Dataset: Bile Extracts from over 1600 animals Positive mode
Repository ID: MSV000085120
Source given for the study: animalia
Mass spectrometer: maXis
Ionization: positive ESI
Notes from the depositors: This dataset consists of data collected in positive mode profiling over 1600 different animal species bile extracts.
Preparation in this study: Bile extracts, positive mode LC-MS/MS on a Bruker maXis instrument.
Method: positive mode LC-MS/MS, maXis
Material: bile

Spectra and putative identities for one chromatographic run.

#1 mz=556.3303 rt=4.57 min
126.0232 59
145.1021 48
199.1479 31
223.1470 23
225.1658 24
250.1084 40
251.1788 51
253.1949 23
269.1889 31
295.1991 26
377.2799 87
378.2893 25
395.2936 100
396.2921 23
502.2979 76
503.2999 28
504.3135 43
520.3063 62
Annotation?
The ion is C29H50NO7S+. Likely class: Steroids and steroid derivatives.
Peak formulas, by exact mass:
  520.3063 C29H46NO5S+
  502.2979 C29H44NO4S+
  377.2799 C27H37O+
  269.1889 C19H25O+
  253.1949 C19H25+
  251.1788 C19H23+
  225.1658 C14H25S+
  223.1470 C17H19+
  199.1479 C15H19+
  145.1021 C11H13+
  126.0232 C2H8NO3S+

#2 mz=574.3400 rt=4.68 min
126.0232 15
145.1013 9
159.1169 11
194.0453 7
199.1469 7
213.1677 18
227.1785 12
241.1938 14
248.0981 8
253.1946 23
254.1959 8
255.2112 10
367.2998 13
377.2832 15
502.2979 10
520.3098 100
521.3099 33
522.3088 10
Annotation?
C29H51NO8S, [M+H]+: CC(CCC(O)C(C)C(=O)NCCS(=O)(=O)O)C1CCC2C3C(O)CC4CC(O)CCC4(C)C3CC(O)C12C or an isomer (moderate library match).
Peak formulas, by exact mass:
  522.3088 C25H48NO8S+
  521.3099 C26H49O8S+
  520.3098 C29H46NO5S+
  502.2979 C29H44NO4S+
  255.2112 C19H27+
  253.1946 C19H25+
  241.1938 C18H25+
  227.1785 C17H23+
  213.1677 C13H25S+
  199.1469 C15H19+
  159.1169 C12H15+
  145.1013 C11H13+
  126.0232 C2H8NO3S+

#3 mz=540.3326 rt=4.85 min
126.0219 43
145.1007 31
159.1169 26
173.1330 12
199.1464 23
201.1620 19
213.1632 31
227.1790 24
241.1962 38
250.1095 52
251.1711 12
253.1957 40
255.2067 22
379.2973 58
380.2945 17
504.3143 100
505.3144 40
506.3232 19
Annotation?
The ion is C29H50NO6S+. Likely class: Steroids and steroid derivatives.
Peak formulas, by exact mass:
  504.3143 C29H46NO4S+
  379.2973 C27H39O+
  250.1095 C10H20NO4S+
  227.1790 C17H23+
  213.1632 C16H21+
  201.1620 C15H21+
  199.1464 C15H19+
  173.1330 C13H17+
  159.1169 C12H15+
  145.1007 C11H13+
  126.0219 C2H8NO3S+

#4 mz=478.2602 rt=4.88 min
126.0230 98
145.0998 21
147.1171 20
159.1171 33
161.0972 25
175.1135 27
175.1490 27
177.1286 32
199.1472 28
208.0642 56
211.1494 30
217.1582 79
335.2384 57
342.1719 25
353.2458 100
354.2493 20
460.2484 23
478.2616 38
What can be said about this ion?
C26H40NO5S+; most likely C26H39NO5S as [M+H]+. No structure assigned. Likely class: Steroids and steroid derivatives.
Chance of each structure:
  CC(CCC(=O)NCCS(=O)(=O)O)C1CCC2C3C=CC4=CC(=O)CCC4(C)C3CCC12C as [M+H]+ (in silico) 0.17
  CC(CCC(=O)NCCS(=O)(=O)O)C1CCC2C3C(O)CC4=CC(=O)CCC4(C)C3CCC12C as [M+H-H2O]+ 0.06
  something else 0.77
Peak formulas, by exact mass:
  478.2616 C26H40NO5S+ precursor
  460.2484 C26H38NO4S+
  353.2458 C24H33O2+
  217.1582 C15H21O+
  208.0642 C7H14NO4S+
  199.1472 C15H19+
  177.1286 C12H17O+
  175.1490 C13H19+
  175.1135 C9H19OS+
  161.0972 C11H13O+
  159.1171 C12H15+
  147.1171 C11H15+
  145.0998 C11H13+
  126.0230 C2H8NO3S+

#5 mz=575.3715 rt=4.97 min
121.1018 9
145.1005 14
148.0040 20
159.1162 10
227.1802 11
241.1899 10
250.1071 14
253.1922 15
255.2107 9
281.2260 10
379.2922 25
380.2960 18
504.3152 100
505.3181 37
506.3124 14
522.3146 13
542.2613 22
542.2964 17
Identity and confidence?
C29H55N2O7S+; most likely C29H51NO7S as [M+NH4]+. No structure assigned. Likely class: Steroids and steroid derivatives.
Chance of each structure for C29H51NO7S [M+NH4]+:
  CC(CCCC(C)C1CCC2C3C(O)CC4CC(O)CCC4(C)C3CC(O)C12C)C(=O)NCCS(=O)(=O)O 0.47
  something else 0.53
Peak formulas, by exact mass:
  506.3124 C25H48NO7S+
  504.3152 C29H46NO4S+
  281.2260 C21H29+
  255.2107 C19H27+
  250.1071 C13H16NO4+
  241.1899 C13H25N2O2+
  227.1802 C17H23+
  159.1162 C12H15+
  145.1005 C11H13+
  121.1018 C9H13+

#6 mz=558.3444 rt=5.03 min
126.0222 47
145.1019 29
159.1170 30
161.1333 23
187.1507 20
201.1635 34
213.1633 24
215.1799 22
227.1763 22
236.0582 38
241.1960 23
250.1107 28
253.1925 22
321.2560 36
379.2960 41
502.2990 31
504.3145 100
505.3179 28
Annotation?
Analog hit: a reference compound | CC(CCC(O)C(C)C(=O)NCCS(=O)(=O)O)C1CCC2C3C(O)CC4CC(O)CCC4(C)C3CC(O)C12C | [M+H-H2O]+ | delta +2.0157 | +H2. 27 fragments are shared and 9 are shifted. That gives C29H52NO7S+. Most simply two more hydrogens (a reduced form), position undetermined. Treat the relationship as a lead only.
Peak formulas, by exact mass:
  504.3145 C29H46NO4S+
  379.2960 C27H39O+
  253.1925 C19H25+
  250.1107 C10H20NO4S+
  236.0582 C8H14NO5S+
  215.1799 C16H23+
  213.1633 C16H21+
  201.1635 C15H21+
  187.1507 C11H23S+
  161.1333 C12H17+
  159.1170 C12H15+
  145.1019 C11H13+
  126.0222 C2H8NO3S+

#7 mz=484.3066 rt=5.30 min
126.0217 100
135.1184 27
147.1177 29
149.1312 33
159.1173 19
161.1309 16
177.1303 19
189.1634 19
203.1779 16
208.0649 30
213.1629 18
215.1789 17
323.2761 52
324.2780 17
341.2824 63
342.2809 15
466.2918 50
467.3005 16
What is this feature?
Level 2: Taurolithocholic acid | C26H45NO5S | [M+H]+ | CC(CCC(=O)NCCS(=O)(=O)O)C1CCC2C3CCC4CC(O)CCC4(C)C3CCC12C The spectrum does not separate it from CC(CCC(=O)NCCS(=O)(=O)O)C1CCC2C3CCC4CCCCC4(C)C3CC(O)C12C. Belongs to Steroids and steroid derivatives.
Peak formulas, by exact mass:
  341.2824 C24H37O+
  323.2761 C21H39S+
  215.1789 C16H23+
  213.1629 C16H21+
  208.0649 C7H14NO4S+
  203.1779 C15H23+
  189.1634 C14H21+
  177.1303 C9H21OS+
  161.1309 C12H17+
  159.1173 C12H15+
  149.1312 C11H17+
  147.1177 C11H15+
  126.0217 C2H8NO3S+

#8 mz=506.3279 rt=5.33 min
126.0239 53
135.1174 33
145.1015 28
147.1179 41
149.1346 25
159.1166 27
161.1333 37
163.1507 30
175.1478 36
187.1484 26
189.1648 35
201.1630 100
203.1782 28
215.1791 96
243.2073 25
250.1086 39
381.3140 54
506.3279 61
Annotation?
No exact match. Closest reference: Taurodeoxycholic acid, CC(CCC(=O)NCCS(=O)(=O)O)C1CCC2C3CCC4CC(O)CCC4(C)C3CC(O)C12C ([M+H-2H2O]+ 464.2829), shifted by +42.0470 (+C3H6). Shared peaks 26, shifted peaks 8. Ion formula C29H48NO4S+. The link is tentative.
Peak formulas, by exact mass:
  506.3279 C29H48NO4S+ precursor
  381.3140 C27H41O+
  215.1791 C16H23+
  203.1782 C15H23+
  201.1630 C15H21+
  189.1648 C14H21+
  187.1484 C14H19+
  175.1478 C13H19+
  161.1333 C12H17+
  159.1166 C12H15+
  147.1179 C11H15+
  145.1015 C11H13+
  135.1174 C10H15+

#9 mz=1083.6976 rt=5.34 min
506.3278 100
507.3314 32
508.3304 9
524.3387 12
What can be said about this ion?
The ion is C58H103N2O12S2+. Likely class: Steroids and steroid derivatives.
Chance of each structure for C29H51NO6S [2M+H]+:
  3alpha,7alpha-dihydroxy-5beta-cholestan-26-oyl taurine, CC(CCCC(C)C1CCC2C3C(O)CC4CC(O)CCC4(C)C3CCC12C)C(=O)NCCS(=O)(=O)O 0.30
  something else 0.70

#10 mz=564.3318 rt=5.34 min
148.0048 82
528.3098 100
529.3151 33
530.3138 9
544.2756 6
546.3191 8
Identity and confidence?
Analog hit: Taurodeoxycholic acid | CC(CCC(=O)NCCS(=O)(=O)O)C1CCC2C3CCC4CC(O)CCC4(C)C3CC(O)C12C | [M+Na]+ | delta +42.0470 | +C3H6. 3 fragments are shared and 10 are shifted. That gives C29H51NO6S ([M+Na]+). The link is tentative.
Peak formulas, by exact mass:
  546.3191 C29H49NNaO5S+

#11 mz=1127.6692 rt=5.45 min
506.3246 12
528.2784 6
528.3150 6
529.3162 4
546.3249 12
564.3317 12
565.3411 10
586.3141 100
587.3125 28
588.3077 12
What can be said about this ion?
Unassigned.

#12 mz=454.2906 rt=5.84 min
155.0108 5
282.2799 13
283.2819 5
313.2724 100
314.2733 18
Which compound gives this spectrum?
Lipid: LPE 16:0 (C21H44NO7P, [M+H]+).
Peak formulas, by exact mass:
  313.2724 C19H37O3+
  282.2799 C18H36NO+
  155.0108 C3H8O5P+

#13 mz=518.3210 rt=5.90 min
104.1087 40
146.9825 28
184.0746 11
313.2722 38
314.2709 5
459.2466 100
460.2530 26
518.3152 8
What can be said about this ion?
[M+Na]+ of LPC 16:0, C24H50NO7P.
Peak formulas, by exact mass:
  518.3152 C24H50NNaO7P+ precursor
  459.2466 C21H41NaO7P+
  314.2709 C18H36NO3+
  313.2722 C19H37O3+

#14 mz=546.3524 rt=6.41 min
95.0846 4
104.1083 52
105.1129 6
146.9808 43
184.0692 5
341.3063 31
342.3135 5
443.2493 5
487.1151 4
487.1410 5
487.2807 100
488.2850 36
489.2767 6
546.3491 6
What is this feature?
[M+Na]+ of C26H54NO7P. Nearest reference: LPC 18:0; the fit is partial. The spectrum gives chain length, not branching or attachment site. Belongs to lysophosphatidylcholine.
Peak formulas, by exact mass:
  546.3491 C26H54NNaO7P+ precursor
  487.2807 C23H45NaO7P+
  443.2493 C21H41NaO6P+
  341.3063 C21H41O3+
  146.9808 C2H5NaO4P+
  104.1083 C5H14NO+
  95.0846 C7H11+

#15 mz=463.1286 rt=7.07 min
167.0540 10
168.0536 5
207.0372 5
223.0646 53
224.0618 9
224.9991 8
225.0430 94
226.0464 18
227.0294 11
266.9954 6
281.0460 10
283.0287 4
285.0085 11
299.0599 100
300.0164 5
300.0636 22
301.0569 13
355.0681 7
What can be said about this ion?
The ion is C23H22F3N2O3S+.
Peak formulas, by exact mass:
  301.0569 C16H8F3N2O+
  223.0646 C14H8FN2+
  167.0540 C6H12FO2S+

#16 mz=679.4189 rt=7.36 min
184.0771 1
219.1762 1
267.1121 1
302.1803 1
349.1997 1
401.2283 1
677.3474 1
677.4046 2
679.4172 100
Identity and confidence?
No annotation.

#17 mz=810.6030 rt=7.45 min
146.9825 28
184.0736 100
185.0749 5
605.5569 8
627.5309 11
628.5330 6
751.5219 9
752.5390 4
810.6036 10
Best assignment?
The ion is C44H86NNaO8P+. Likely class: Glycerophospholipids.
Peak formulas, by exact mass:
  810.6036 C44H86NNaO8P+ precursor
  751.5219 C41H77NaO8P+

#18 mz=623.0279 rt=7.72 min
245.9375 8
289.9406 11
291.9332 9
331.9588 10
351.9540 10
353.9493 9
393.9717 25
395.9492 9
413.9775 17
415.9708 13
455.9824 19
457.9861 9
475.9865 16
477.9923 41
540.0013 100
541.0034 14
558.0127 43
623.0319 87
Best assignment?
Unassigned.

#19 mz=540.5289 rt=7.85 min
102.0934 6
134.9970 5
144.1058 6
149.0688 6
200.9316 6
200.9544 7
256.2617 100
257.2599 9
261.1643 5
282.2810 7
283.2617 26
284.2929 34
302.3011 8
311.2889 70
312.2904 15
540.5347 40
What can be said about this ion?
The ion is C34H70NO3+.
Peak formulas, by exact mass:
  540.5347 C34H70NO3+ precursor
  284.2929 C18H38NO+
  283.2617 C18H35O2+
  282.2810 C18H36NO+
  256.2617 C16H34NO+

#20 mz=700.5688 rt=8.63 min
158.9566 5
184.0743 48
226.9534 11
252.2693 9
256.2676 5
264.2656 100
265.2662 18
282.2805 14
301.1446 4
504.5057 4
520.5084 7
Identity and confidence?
[M+H]+ of HexCer 18:1;O2/16:0, C40H77NO8 (rule-based lipid annotation).
Peak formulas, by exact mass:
  520.5084 C34H66NO2+
  301.1446 C18H21O4+
  282.2805 C18H36NO+
  264.2656 C18H34N+
  252.2693 C17H34N+

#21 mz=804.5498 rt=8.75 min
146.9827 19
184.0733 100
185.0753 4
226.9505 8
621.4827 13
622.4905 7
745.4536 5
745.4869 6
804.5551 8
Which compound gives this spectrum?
[M+H]+ of PC 38:7, C46H78NO8P.
Peak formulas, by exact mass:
  804.5551 C46H79NO8P+ precursor
  622.4905 C37H69NO4P+
  184.0733 C5H15NO4P+
  146.9827 C4H4O4P+

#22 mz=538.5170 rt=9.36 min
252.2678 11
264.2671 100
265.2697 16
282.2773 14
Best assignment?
Lipid: Cer 18:1;O2/16:0 (C34H67NO3, [M+H]+).
Peak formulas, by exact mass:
  282.2773 C18H36NO+
  264.2671 C18H34N+
  252.2678 C17H34N+

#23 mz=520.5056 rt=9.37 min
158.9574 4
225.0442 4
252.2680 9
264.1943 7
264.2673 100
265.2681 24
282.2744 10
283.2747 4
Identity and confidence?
Level 3: Cer 18:1;O2/16:0 | C34H67NO3 | [M+H-H2O]+.
Peak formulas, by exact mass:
  264.2673 C18H34N+
  252.2680 C17H34N+

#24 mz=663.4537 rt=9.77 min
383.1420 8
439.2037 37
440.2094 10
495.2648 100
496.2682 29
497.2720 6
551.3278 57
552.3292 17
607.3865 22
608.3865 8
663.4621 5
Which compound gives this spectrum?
Putatively Tris(2,4-di-tert-butylphenyl)phosphate (C42H63O4P, [M+H]+): CC(C)(C)c1ccc(OP(=O)(Oc2ccc(C(C)(C)C)cc2C(C)(C)C)Oc2ccc(C(C)(C)C)cc2C(C)(C)C)c(C(C)(C)C)c1. Class: Organic acids and derivatives > Organic phosphoric acids and derivatives.
Peak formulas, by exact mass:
  607.3865 C38H56O4P+
  551.3278 C34H48O4P+
  495.2648 C30H40O4P+
  439.2037 C26H32O4P+
  383.1420 C22H24O4P+
